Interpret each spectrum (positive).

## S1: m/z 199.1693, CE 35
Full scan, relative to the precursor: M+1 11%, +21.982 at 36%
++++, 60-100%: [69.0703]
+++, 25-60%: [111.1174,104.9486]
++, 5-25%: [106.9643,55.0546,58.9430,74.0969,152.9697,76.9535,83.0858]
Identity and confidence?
Composition C12H23O2+; not identified further. tR 9.5 min.
Assigned peaks: 111.1174 C8H15+; 83.0858 C6H11+; 69.0703 C5H9+; 55.0546 C4H7+

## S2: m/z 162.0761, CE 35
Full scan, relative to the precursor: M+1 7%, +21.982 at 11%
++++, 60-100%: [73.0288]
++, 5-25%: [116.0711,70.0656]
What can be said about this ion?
Composition C6H12NO4+; not identified further. tR 9.5 min.
Assigned peaks: 116.0711 C5H10NO2+; 73.0288 C3H5O2+; 70.0656 C4H8N+

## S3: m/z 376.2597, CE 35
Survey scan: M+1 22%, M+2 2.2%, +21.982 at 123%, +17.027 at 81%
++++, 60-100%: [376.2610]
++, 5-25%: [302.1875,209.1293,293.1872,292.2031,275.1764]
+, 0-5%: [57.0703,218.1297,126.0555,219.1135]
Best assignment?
Composition C21H34N3O3+; not identified further. Class: Benzene and substituted derivatives. tR 9.5 min.
Assigned peaks: 376.2610 C21H34N3O3+ (precursor); 302.1875 C17H24N3O2+; 293.1872 C16H25N2O3+; 292.2031 C16H26N3O2+; 275.1764 C16H23N2O2+; 219.1135 C12H15N2O2+; 218.1297 C12H16N3O+; 209.1293 C11H17N2O2+; 126.0555 C6H8NO2+; 57.0703 C4H9+

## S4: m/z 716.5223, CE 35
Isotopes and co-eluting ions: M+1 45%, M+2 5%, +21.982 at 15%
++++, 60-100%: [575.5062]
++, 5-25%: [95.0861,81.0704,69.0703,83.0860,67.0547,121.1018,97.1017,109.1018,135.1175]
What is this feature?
Fragments are those of a phosphatidylethanolamine. Mass fits PE 34:2, C39H74NO8P, as [M+H]+. tR 9.5 min.
Assigned peaks: 575.5062 C37H67O4+; 135.1175 C10H15+; 121.1018 C9H13+; 109.1018 C8H13+; 97.1017 C7H13+; 95.0861 C7H11+; 83.0860 C6H11+; 81.0704 C6H9+; 69.0703 C5H9+; 67.0547 C5H7+

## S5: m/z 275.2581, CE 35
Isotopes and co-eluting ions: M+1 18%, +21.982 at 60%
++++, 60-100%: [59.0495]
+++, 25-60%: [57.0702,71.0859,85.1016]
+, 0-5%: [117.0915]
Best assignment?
Ion C16H35O3+, likely [M+H]+ of C16H34O3; structure open. tR 9.5 min.
Possible structures for C16H34O3 [M+H]+ (probability): 0.11 1-(1-decoxypropan-2-yloxy)propan-2-ol, CCCCCCCCCCOCC(C)OCC(C)O; 0.08 CC(C)CCCC(C)CCOCC(C)OCC(C)O (in silico); 0.81 something else
Assigned peaks: 117.0915 C6H13O2+; 85.1016 C6H13+; 71.0859 C5H11+; 59.0495 C3H7O+; 57.0702 C4H9+

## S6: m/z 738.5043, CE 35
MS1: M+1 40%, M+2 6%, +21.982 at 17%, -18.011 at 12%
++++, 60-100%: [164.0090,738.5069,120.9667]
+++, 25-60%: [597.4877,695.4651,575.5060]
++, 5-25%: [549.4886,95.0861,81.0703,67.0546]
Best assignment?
Ion C39H74NNaO8P+, likely [M+Na]+ of C39H74NO8P; structure open. Class: Glycerophospholipids. tR 9.6 min.
Assigned peaks: 738.5069 C39H74NNaO8P+ (precursor); 695.4651 C37H69NaO8P+; 597.4877 C37H66NaO4+; 575.5060 C37H67O4+; 164.0090 C2H8NNaO4P+; 95.0861 C7H11+; 81.0703 C6H9+; 67.0546 C5H7+

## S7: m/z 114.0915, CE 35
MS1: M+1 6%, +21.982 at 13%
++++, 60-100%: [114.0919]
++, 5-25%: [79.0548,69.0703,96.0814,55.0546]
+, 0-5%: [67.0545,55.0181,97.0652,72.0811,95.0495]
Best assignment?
Composition C6H12NO+; not identified further. tR 9.6 min.
Assigned peaks: 114.0919 C6H12NO+ (precursor); 97.0652 C6H9O+; 96.0814 C6H10N+; 79.0548 C6H7+; 72.0811 C4H10N+; 69.0703 C5H9+; 67.0545 C5H7+; 55.0546 C4H7+; 55.0181 C3H3O+

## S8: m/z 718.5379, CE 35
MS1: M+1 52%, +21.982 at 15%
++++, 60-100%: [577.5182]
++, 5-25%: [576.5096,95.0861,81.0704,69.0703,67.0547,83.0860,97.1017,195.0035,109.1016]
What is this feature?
[M+H]+ of PE 34:1, C39H76NO8P (rule-based lipid annotation). tR 9.6 min.
Assigned peaks: 109.1016 C8H13+; 97.1017 C7H13+; 95.0861 C7H11+; 83.0860 C6H11+; 81.0704 C6H9+; 69.0703 C5H9+; 67.0547 C5H7+

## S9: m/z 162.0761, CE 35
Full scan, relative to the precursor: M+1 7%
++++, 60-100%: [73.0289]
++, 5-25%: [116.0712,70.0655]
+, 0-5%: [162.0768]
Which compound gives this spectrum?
Composition C6H12NO4+; not identified further. tR 9.6 min.
Assigned peaks: 162.0768 C6H12NO4+ (precursor); 116.0712 C5H10NO2+; 73.0289 C3H5O2+; 70.0655 C4H8N+

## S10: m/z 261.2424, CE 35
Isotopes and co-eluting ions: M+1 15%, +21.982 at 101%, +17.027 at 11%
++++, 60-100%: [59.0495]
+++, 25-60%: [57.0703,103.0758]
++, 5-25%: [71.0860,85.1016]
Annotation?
Ion C15H33O3+, likely [M+H]+ of C15H32O3; structure open. tR 9.6 min.
Possible structures for C15H32O3 [M+H]+ (probability): 0.45 1-[2-(2-methoxyethoxy)ethoxy]decane, CCCCCCCCCCOCCOCCOC; 0.55 something else
Assigned peaks: 103.0758 C5H11O2+; 85.1016 C6H13+; 71.0860 C5H11+; 59.0495 C3H7O+; 57.0703 C4H9+

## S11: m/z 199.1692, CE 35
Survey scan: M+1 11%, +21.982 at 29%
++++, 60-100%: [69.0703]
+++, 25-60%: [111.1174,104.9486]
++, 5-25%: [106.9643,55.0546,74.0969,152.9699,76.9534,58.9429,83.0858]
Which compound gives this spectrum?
Composition C12H23O2+; not identified further. tR 9.6 min.
Assigned peaks: 111.1174 C8H15+; 83.0858 C6H11+; 69.0703 C5H9+; 55.0546 C4H7+

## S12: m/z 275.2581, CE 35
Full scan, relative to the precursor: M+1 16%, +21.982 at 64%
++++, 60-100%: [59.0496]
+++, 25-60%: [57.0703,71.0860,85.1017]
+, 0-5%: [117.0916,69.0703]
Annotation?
Ion C16H35O3+, likely [M+H]+ of C16H34O3; structure open. tR 9.6 min.
Possible structures for C16H34O3 [M+H]+ (probability): 0.11 1-(1-decoxypropan-2-yloxy)propan-2-ol, CCCCCCCCCCOCC(C)OCC(C)O; 0.08 CC(C)CCCC(C)CCOCC(C)OCC(C)O (in silico); 0.81 something else
Assigned peaks: 117.0916 C6H13O2+; 85.1017 C6H13+; 71.0860 C5H11+; 69.0703 C5H9+; 59.0496 C3H7O+; 57.0703 C4H9+

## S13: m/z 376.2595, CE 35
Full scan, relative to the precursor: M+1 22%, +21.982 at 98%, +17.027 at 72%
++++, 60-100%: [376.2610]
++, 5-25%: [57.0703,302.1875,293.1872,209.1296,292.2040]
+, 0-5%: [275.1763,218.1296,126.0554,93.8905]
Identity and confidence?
Composition C21H34N3O3+; not identified further. tR 9.6 min.
Assigned peaks: 376.2610 C21H34N3O3+ (precursor); 302.1875 C17H24N3O2+; 293.1872 C16H25N2O3+; 292.2040 C16H26N3O2+; 275.1763 C16H23N2O2+; 218.1296 C12H16N3O+; 209.1296 C11H17N2O2+; 126.0554 C6H8NO2+; 57.0703 C4H9+

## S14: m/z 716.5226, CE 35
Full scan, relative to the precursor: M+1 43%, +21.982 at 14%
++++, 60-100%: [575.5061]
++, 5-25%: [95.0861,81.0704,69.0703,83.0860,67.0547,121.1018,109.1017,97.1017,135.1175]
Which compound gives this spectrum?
phosphatidylethanolamine; PE 34:2; C39H74NO8P; [M+H]+. tR 9.6 min.
Assigned peaks: 575.5061 C37H67O4+; 135.1175 C10H15+; 121.1018 C9H13+; 109.1017 C8H13+; 97.1017 C7H13+; 95.0861 C7H11+; 83.0860 C6H11+; 81.0704 C6H9+; 69.0703 C5H9+; 67.0547 C5H7+

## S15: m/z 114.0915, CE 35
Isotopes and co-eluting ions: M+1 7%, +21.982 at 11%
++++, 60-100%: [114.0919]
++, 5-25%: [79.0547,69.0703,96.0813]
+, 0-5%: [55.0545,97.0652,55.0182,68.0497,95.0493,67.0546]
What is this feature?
Composition C6H12NO+; not identified further. tR 9.7 min.
Assigned peaks: 114.0919 C6H12NO+ (precursor); 97.0652 C6H9O+; 96.0813 C6H10N+; 79.0547 C6H7+; 69.0703 C5H9+; 68.0497 C4H6N+; 67.0546 C5H7+; 55.0545 C4H7+; 55.0182 C3H3O+

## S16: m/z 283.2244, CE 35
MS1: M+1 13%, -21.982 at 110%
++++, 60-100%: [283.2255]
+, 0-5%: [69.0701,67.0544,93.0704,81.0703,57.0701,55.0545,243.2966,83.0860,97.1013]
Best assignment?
Ion C15H32NaO3+, likely [M+Na]+ of C15H32O3; structure open. Class: Organooxygen compounds. This ion alone may not settle the call. tR 9.7 min.
Assigned peaks: 283.2255 C15H32NaO3+ (precursor); 97.1013 C7H13+; 93.0704 C7H9+; 83.0860 C6H11+; 81.0703 C6H9+; 69.0701 C5H9+; 67.0544 C5H7+; 57.0701 C4H9+; 55.0545 C4H7+

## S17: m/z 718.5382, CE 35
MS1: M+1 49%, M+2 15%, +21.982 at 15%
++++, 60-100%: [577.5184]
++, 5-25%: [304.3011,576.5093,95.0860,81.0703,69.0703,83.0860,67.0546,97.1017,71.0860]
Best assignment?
Fragments are those of a phosphatidylethanolamine. Mass fits PE 34:1, C39H76NO8P, as [M+H]+. Only the total of carbons and double bonds is known. tR 9.7 min.
Assigned peaks: 304.3011 C21H38N+; 97.1017 C7H13+; 95.0860 C7H11+; 83.0860 C6H11+; 81.0703 C6H9+; 71.0860 C5H11+; 69.0703 C5H9+; 67.0546 C5H7+

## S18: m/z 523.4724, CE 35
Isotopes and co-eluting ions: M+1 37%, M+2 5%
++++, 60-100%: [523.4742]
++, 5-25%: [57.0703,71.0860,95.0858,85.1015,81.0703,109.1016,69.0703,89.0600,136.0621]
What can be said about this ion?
Ion C33H63O4+, likely [M+H-H2O]+ of C33H64O5; structure open. tR 9.7 min.
Assigned peaks: 523.4742 C33H63O4+ (precursor); 109.1016 C8H13+; 95.0858 C7H11+; 85.1015 C6H13+; 81.0703 C6H9+; 71.0860 C5H11+; 69.0703 C5H9+; 57.0703 C4H9+

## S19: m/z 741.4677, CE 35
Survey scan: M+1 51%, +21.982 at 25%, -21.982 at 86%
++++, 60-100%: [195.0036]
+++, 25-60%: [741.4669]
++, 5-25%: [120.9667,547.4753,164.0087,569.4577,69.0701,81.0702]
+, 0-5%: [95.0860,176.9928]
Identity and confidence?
Ion C38H71NaO10P+, likely [M+Na]+ of C38H71O10P; structure open. tR 9.7 min.
Assigned peaks: 741.4669 C38H71NaO10P+ (precursor); 547.4753 C35H63O4+; 195.0036 C3H9NaO6P+; 176.9928 C3H7NaO5P+; 164.0087 C6H5NaO4+•; 95.0860 C7H11+; 81.0702 C6H9+; 69.0701 C5H9+

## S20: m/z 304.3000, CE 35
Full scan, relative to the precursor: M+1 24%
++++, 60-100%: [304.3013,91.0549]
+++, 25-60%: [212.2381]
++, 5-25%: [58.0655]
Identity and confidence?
Composition C21H38N+; not identified further. tR 9.7 min.
Assigned peaks: 304.3013 C21H38N+ (precursor); 212.2381 C14H30N+; 91.0549 C7H7+; 58.0655 C3H8N+

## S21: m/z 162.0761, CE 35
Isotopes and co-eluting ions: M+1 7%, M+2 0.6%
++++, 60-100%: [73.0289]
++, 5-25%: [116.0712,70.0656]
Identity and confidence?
Composition C6H12NO4+; not identified further. tR 9.7 min.
Assigned peaks: 116.0712 C5H10NO2+; 73.0289 C3H5O2+; 70.0656 C4H8N+

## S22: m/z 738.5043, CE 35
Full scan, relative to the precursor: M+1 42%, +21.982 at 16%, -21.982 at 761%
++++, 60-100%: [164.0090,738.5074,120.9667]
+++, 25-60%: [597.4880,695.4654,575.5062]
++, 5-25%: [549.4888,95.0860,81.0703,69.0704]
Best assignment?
Ion C39H74NNaO8P+, likely [M+Na]+ of C39H74NO8P; structure open. tR 9.7 min.
Assigned peaks: 738.5074 C39H74NNaO8P+ (precursor); 695.4654 C37H69NaO8P+; 597.4880 C37H66NaO4+; 575.5062 C37H67O4+; 164.0090 C2H8NNaO4P+; 95.0860 C7H11+; 81.0703 C6H9+; 69.0704 C5H9+

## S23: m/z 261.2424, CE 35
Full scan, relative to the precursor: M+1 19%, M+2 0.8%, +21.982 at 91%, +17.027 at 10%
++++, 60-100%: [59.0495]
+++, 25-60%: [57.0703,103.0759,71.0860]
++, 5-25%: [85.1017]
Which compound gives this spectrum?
Ion C15H33O3+, likely [M+H]+ of C15H32O3; structure open. tR 9.7 min.
Possible structures for C15H32O3 [M+H]+ (probability): 0.45 1-[2-(2-methoxyethoxy)ethoxy]decane, CCCCCCCCCCOCCOCCOC; 0.55 something else
Assigned peaks: 103.0759 C5H11O2+; 85.1017 C6H13+; 71.0860 C5H11+; 59.0495 C3H7O+; 57.0703 C4H9+

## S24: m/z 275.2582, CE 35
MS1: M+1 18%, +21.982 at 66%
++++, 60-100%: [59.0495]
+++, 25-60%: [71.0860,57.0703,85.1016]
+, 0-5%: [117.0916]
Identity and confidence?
Ion C16H35O3+, likely [M+H]+ of C16H34O3; structure open. tR 9.7 min.
Possible structures for C16H34O3 [M+H]+ (probability): 0.11 1-(1-decoxypropan-2-yloxy)propan-2-ol, CCCCCCCCCCOCC(C)OCC(C)O; 0.08 CC(C)CCCC(C)CCOCC(C)OCC(C)O (in silico); 0.81 something else
Assigned peaks: 117.0916 C6H13O2+; 85.1016 C6H13+; 71.0860 C5H11+; 59.0495 C3H7O+; 57.0703 C4H9+

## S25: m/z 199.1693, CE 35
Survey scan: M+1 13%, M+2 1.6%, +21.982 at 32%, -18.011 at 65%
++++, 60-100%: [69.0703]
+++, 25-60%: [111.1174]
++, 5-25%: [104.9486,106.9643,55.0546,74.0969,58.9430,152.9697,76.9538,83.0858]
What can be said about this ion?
Composition C12H23O2+; not identified further. tR 9.7 min.
Assigned peaks: 111.1174 C8H15+; 83.0858 C6H11+; 69.0703 C5H9+; 55.0546 C4H7+

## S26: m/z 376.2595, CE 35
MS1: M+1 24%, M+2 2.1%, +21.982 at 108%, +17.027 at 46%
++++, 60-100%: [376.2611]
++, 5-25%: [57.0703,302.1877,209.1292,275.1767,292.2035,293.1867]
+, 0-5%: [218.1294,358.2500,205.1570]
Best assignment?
Composition C21H34N3O3+; not identified further. Class: Benzene and substituted derivatives. tR 9.7 min.
Assigned peaks: 376.2611 C21H34N3O3+ (precursor); 358.2500 C21H32N3O2+; 302.1877 C17H24N3O2+; 293.1867 C16H25N2O3+; 292.2035 C16H26N3O2+; 275.1767 C16H23N2O2+; 218.1294 C12H16N3O+; 209.1292 C11H17N2O2+; 57.0703 C4H9+

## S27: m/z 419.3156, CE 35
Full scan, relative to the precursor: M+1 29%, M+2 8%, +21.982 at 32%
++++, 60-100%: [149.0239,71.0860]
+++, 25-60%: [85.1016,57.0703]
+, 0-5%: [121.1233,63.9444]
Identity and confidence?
Formula C26H42O4 ([M+H]+), rings plus double bonds: 6. No structure assigned. tR 9.7 min.
Assigned peaks: 149.0239 C8H5O3+; 85.1016 C6H13+; 71.0860 C5H11+; 57.0703 C4H9+

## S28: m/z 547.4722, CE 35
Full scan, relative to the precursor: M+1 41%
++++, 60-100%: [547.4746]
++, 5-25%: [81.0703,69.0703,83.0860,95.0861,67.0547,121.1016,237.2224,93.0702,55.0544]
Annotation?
Ion C35H63O4+, likely [M+H-H2O]+ of C35H64O5; structure open. tR 9.7 min.
Assigned peaks: 547.4746 C35H63O4+ (precursor); 237.2224 C16H29O+; 121.1016 C9H13+; 95.0861 C7H11+; 93.0702 C7H9+; 83.0860 C6H11+; 81.0703 C6H9+; 69.0703 C5H9+; 67.0547 C5H7+; 55.0544 C4H7+

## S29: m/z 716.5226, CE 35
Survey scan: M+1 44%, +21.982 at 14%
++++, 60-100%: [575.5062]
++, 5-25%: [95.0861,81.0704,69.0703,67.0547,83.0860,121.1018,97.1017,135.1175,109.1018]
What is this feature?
[M+H]+ of PE 34:2, C39H74NO8P (rule-based lipid annotation). tR 9.7 min.
Assigned peaks: 575.5062 C37H67O4+; 135.1175 C10H15+; 121.1018 C9H13+; 109.1018 C8H13+; 97.1017 C7H13+; 95.0861 C7H11+; 83.0860 C6H11+; 81.0704 C6H9+; 69.0703 C5H9+; 67.0547 C5H7+

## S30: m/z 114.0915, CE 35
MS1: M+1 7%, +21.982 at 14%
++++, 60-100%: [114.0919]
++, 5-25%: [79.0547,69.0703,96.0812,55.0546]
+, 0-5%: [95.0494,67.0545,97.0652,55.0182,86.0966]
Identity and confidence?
Composition C6H12NO+; not identified further. tR 9.7 min.
Assigned peaks: 114.0919 C6H12NO+ (precursor); 97.0652 C6H9O+; 96.0812 C6H10N+; 86.0966 C5H12N+; 79.0547 C6H7+; 69.0703 C5H9+; 67.0545 C5H7+; 55.0546 C4H7+; 55.0182 C3H3O+

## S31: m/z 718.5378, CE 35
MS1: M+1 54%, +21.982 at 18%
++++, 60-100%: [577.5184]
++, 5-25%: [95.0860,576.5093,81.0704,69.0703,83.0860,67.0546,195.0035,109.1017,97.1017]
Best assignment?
phosphatidylethanolamine; PE 34:1; C39H76NO8P; [M+H]+. tR 9.7 min.
Assigned peaks: 109.1017 C8H13+; 97.1017 C7H13+; 95.0860 C7H11+; 83.0860 C6H11+; 81.0704 C6H9+; 69.0703 C5H9+; 67.0546 C5H7+

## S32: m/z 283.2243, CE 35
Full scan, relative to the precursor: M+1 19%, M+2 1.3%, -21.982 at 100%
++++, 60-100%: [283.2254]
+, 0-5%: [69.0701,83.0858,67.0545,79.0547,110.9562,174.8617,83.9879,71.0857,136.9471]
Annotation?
Ion C15H32NaO3+, likely [M+Na]+ of C15H32O3; structure open. Class: Organooxygen compounds. This ion alone may not settle the call. tR 9.7 min.
Assigned peaks: 283.2254 C15H32NaO3+ (precursor); 83.0858 C6H11+; 79.0547 C6H7+; 71.0857 C5H11+; 69.0701 C5H9+; 67.0545 C5H7+

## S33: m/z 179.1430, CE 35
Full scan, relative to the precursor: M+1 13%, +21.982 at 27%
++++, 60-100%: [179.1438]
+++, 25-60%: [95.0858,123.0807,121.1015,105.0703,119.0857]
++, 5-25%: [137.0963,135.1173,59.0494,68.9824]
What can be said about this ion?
Composition C12H19O+; not identified further. tR 9.7 min.
Assigned peaks: 179.1438 C12H19O+ (precursor); 137.0963 C9H13O+; 135.1173 C10H15+; 123.0807 C8H11O+; 121.1015 C9H13+; 119.0857 C9H11+; 105.0703 C8H9+; 95.0858 C7H11+; 59.0494 C3H7O+

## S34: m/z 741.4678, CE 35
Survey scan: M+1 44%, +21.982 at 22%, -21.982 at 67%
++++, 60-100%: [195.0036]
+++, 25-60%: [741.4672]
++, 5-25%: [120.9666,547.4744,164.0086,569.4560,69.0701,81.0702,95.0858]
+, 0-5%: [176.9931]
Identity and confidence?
Ion C38H71NaO10P+, likely [M+Na]+ of C38H71O10P; structure open. Class: Glycerophospholipids. tR 9.8 min.
Assigned peaks: 741.4672 C38H71NaO10P+ (precursor); 547.4744 C35H63O4+; 195.0036 C3H9NaO6P+; 176.9931 C3H7NaO5P+; 164.0086 C6H5NaO4+•; 95.0858 C7H11+; 81.0702 C6H9+; 69.0701 C5H9+

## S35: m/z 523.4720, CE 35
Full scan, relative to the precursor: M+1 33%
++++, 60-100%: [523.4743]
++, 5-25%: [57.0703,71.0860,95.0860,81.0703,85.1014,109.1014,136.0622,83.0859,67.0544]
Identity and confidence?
Ion C33H63O4+, likely [M+H-H2O]+ of C33H64O5; structure open. Class: Glycerolipids. tR 9.8 min.
Assigned peaks: 523.4743 C33H63O4+ (precursor); 109.1014 C8H13+; 95.0860 C7H11+; 85.1014 C6H13+; 83.0859 C6H11+; 81.0703 C6H9+; 71.0860 C5H11+; 67.0544 C5H7+; 57.0703 C4H9+

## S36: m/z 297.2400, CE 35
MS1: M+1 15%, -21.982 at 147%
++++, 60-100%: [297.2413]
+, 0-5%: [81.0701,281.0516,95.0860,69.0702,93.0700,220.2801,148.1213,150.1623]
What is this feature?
Ion C16H34NaO3+, likely [M+Na]+ of C16H34O3; structure open. This ion alone may not settle the call. tR 9.8 min.
Assigned peaks: 297.2413 C16H34NaO3+ (precursor); 95.0860 C7H11+; 93.0700 C7H9+; 81.0701 C6H9+; 69.0702 C5H9+

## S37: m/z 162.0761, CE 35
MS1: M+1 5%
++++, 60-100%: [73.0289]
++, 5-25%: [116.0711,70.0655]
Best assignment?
Composition C6H12NO4+; not identified further. tR 9.8 min.
Assigned peaks: 116.0711 C5H10NO2+; 73.0289 C3H5O2+; 70.0655 C4H8N+

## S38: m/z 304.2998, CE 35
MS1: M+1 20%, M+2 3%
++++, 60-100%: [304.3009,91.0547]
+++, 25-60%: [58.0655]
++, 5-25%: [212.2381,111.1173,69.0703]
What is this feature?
[M]+ of C21H38N: Benzododecinium, CCCCCCCCCCCC[N+](C)(C)Cc1ccccc1, or an isomer much like it. Class: Benzene and substituted derivatives. tR 9.8 min.
Possible structures for C21H38N [M]+ (probability): 0.94 Benzododecinium, CCCCCCCCCCCC[N+](C)(C)Cc1ccccc1; 0.06 something else
Assigned peaks: 304.3009 C21H38N+ (precursor); 212.2381 C14H30N+; 111.1173 C8H15+; 91.0547 C7H7+; 69.0703 C5H9+; 58.0655 C3H8N+

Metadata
Organism: Vibrio cholerae
MS platform: Thermo Fusion Orbitrap
Material: bacterial cells
Method: rp pos
Strain: N16961 background
This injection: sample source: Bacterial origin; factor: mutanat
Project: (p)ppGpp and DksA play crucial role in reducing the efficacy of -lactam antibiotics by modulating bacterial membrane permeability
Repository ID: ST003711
